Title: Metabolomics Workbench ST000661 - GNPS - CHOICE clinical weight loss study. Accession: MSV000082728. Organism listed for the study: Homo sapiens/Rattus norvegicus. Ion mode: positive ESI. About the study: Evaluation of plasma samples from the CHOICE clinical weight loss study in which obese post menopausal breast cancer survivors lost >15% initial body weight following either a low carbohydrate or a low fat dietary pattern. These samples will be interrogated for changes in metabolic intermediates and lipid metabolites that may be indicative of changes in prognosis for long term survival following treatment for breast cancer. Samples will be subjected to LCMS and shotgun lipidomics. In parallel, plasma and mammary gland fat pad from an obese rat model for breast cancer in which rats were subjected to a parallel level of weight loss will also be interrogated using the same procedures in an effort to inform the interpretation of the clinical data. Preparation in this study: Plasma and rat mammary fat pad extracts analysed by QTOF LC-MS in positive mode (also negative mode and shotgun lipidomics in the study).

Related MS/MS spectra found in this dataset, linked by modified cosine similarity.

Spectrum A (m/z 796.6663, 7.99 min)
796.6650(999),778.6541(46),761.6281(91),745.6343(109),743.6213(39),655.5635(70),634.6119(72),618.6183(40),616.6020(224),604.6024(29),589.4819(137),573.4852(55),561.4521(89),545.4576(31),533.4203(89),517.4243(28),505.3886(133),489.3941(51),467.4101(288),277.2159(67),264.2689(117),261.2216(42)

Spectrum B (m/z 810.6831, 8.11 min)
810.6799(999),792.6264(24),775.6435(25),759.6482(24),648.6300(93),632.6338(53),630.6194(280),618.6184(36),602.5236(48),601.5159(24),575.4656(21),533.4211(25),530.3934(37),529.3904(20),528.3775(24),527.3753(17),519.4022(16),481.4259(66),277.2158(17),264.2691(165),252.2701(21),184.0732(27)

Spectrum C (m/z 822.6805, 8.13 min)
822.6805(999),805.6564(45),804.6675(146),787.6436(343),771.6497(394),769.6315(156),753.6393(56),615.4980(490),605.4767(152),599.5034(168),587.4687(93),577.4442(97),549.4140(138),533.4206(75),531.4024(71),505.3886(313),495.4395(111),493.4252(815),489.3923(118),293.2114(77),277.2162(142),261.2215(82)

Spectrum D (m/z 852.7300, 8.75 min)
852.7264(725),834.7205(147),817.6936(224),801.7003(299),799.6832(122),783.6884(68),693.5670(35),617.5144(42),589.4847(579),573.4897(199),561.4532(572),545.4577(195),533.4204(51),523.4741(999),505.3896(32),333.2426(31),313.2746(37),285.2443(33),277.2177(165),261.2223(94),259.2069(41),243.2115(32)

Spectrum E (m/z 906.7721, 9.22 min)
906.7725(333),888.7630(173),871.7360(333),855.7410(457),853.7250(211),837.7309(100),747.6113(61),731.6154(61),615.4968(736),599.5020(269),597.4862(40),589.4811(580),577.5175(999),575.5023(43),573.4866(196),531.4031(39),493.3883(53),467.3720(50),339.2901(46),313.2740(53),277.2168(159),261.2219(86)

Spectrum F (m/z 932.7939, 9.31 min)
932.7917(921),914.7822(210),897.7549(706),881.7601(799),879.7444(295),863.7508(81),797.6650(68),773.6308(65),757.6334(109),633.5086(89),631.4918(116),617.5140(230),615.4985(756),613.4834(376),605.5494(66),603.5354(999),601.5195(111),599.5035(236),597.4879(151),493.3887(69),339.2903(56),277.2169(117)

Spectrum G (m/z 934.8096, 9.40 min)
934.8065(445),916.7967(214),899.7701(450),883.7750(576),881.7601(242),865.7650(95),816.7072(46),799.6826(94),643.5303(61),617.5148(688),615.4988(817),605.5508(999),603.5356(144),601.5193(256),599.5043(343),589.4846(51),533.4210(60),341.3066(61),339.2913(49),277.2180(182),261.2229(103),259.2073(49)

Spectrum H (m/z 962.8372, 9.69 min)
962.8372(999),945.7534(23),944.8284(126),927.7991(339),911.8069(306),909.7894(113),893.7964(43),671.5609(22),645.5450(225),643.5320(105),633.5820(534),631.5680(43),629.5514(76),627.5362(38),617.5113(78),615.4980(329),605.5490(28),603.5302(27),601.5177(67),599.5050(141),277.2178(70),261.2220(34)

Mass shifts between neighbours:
E - D: 54.0421 (+C4H6)
H - E: 56.0651 (+C4H8)
E - C: 84.0916 (+C6H12)
D - A: 56.0637 (+C4H8)
H - G: 28.0276 (+C2H4)
B - A: 14.0168 (+CH2)
G - F: 2.0157 (+H2)

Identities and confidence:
E: Fragment formulas: 888.7630 C55H102NO7+, 589.4811 C37H65O5+, 577.5175 C37H69O4+, 573.4866 C37H65O4+, 277.2168 C18H29O2+, 261.2219 C18H29O+. Tentative: TG 52:3;O2 (C55H100O8, [M+NH4]+). Sum composition; the individual chains are not resolved. Class: triacylglycerol.
D: E -C4H6, so C51H94O8 as [M+NH4]+; structure inferred from the neighbour only.
H: Ion formula C59H112NO8+; adduct and structure open. Likely class: Glycerolipids.
C: Propagated from E (-C6H12): C49H88O8 as [M+NH4]+. Probably C6H12 fewer (shorter chain); the site is not known.
A: Fragments are those of a hexosylceramide. Mass fits HexCer 18:1;O2/23:1, C47H89NO8, as [M+H]+.
G: Ion formula C57H108NO8+; adduct and structure open. Likely class: Glycerolipids.
B: Fragments: 648.6300 C42H82NO3+, 632.6338 C42H82NO2+, 630.6194 C42H80NO2+, 618.6184 C41H80NO2+, 481.4259 C30H57O4+, 264.2691 C18H34N+. [M+H]+ of HexCer 18:1;O2/24:1, C48H91NO8 (rule-based lipid annotation). Double-bond positions are not determined.
F: Peaks explained: 897.7549 C57H101O7+, 615.4985 C39H67O5+, 603.5354 C39H71O4+. Ion formula C57H106NO8+; adduct and structure open. Likely class: Glycerolipids.
